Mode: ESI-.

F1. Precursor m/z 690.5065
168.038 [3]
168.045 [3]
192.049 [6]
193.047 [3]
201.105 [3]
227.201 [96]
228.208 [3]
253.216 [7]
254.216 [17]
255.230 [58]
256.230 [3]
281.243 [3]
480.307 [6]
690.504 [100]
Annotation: The ion is C37H73NO8P-. Likely class: Glycerophospholipids. (p = 1.00). Elutes at 124 s.
Annotated peaks: 227.201: C14H27O2- | 253.216: C16H29O2- | 255.230: C16H31O2- | 480.307: C23H47NO7P- | 690.504: C37H73NO8P- (precursor)

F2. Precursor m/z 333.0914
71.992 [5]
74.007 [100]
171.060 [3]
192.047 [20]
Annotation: Penicillin G, CC1(C)SC2C(NC(=O)Cc3ccccc3)C(=O)N2C1C(=O)O or a close isomer (C16H18N2O4S, [M-H]-). Likely class: Peptidomimetics. (p = 0.91). Elutes at 130 s.
Annotated peaks: 71.992: C2H2NS- | 74.007: C2H4NS-
Ranked candidates for C16H18N2O4S [M-H]-: Penicillin G, CC1(C)SC2C(NC(=O)Cc3ccccc3)C(=O)N2C1C(=O)O: 91% | other: 9%

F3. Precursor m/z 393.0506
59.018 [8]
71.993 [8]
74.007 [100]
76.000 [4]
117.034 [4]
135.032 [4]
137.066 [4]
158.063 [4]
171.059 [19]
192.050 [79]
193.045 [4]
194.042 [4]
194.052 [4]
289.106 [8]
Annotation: Formula only (level 4): C18H13F3N2O3S, [M-H]-. Elutes at 130 s.
Annotated peaks: 74.007: C2H4NS-

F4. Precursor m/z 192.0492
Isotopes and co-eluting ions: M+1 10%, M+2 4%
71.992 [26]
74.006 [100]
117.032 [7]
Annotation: C10H10NOS-; most likely C10H11NOS as [M-H]-. No structure assigned. Likely class: Benzene and substituted derivatives. (p = 0.97). Elutes at 132 s.
Annotated peaks: 71.992: C2H2NS- | 74.006: C2H4NS-
Ranked candidates for C10H11NOS [M-H]-: N-ethanethioyl-2-phenylacetamide, CC(=S)NC(=O)Cc1ccccc1: 20% | O=C(Cc1ccccc1)NC=CS (in silico): 10% | other: 70%

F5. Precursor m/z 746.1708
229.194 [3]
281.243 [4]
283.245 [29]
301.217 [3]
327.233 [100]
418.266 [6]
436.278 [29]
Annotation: Unknown. Elutes at 138 s.

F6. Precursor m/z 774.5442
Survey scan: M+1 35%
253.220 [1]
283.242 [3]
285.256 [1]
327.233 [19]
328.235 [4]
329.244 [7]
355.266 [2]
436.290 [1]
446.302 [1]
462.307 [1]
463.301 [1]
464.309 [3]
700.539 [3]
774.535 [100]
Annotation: The ion is C45H77NO7P-. (p = 1.00). Elutes at 141 s.
Annotated peaks: 283.242: C21H31- | 327.233: C22H31O2- | 355.266: C24H35O2- | 464.309: C23H47NO6P- | 700.539: C43H75NO4P- (loss of C2H2O3) | 774.535: C45H77NO7P- (precursor)

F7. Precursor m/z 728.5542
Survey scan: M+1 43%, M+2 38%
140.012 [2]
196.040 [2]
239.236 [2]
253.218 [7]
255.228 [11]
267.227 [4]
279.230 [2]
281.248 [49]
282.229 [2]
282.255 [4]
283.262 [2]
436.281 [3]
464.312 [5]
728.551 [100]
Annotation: The ion is C41H79NO7P-. Likely class: Glycerophospholipids. (p = 1.00). Elutes at 142 s.
Annotated peaks: 253.218: C16H29O2- | 279.230: C18H31O2- | 281.248: C18H33O2- | 436.281: C21H43NO6P- | 464.312: C23H47NO6P- | 728.551: C41H79NO7P- (precursor)

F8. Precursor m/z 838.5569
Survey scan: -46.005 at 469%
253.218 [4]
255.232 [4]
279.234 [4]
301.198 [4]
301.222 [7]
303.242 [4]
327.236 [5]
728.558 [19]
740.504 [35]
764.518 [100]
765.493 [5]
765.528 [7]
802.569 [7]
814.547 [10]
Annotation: The ion is C44H82NNaO10P-. Another ion of the same compound would help confirm this. (p = 0.96). Elutes at 142 s.

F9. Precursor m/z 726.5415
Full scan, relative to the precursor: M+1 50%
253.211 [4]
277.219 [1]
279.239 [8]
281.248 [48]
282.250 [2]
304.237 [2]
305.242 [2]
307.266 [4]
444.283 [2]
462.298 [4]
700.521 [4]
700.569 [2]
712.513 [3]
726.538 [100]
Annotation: Lipid PE O-36:3 (C41H78NO7P, [M-H]-); chains and positions are not fixed. (p = 0.91). Elutes at 143 s.
Annotated peaks: 281.248: C18H33O2- | 462.298: C23H45NO6P- | 700.521: C39H75NO7P- (loss of C2H2) | 726.538: C41H77NO7P- (precursor)

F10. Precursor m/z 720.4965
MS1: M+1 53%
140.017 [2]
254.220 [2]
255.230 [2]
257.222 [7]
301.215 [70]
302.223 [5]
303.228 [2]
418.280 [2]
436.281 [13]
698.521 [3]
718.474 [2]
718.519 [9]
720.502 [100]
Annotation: [M-H]- of PE O-36:6, C41H72NO7P; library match, given at the level the spectrum supports. Sum composition; the individual chains are not resolved. (ether phosphatidylethanolamine). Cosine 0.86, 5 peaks. Elutes at 143 s.
Annotated peaks: 301.215: C20H29O2- | 436.281: C21H43NO6P- | 720.502: C41H71NO7P- (precursor)

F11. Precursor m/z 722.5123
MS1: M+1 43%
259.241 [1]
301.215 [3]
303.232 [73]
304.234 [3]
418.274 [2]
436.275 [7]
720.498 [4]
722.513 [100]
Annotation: C41H73NO7P-; most likely C41H74NO7P as [M-H]-. No structure assigned. Likely class: Glycerophospholipids. (p = 0.99). Elutes at 143 s.
Annotated peaks: 301.215: C20H29O2- | 303.232: C20H31O2- | 722.513: C41H73NO7P- (precursor)

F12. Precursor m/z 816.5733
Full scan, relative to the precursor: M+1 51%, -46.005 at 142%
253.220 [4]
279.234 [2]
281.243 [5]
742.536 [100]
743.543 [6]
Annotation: The ion is C44H83NO10P-. Likely class: Glycerophospholipids. (p = 0.98). Elutes at 143 s.
Annotated peaks: 742.536: C41H77NO8P- (loss of C3H6O2)

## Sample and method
Species: Homo sapiens
MS platform: ABI Sciex 6600 TripleTOF
Run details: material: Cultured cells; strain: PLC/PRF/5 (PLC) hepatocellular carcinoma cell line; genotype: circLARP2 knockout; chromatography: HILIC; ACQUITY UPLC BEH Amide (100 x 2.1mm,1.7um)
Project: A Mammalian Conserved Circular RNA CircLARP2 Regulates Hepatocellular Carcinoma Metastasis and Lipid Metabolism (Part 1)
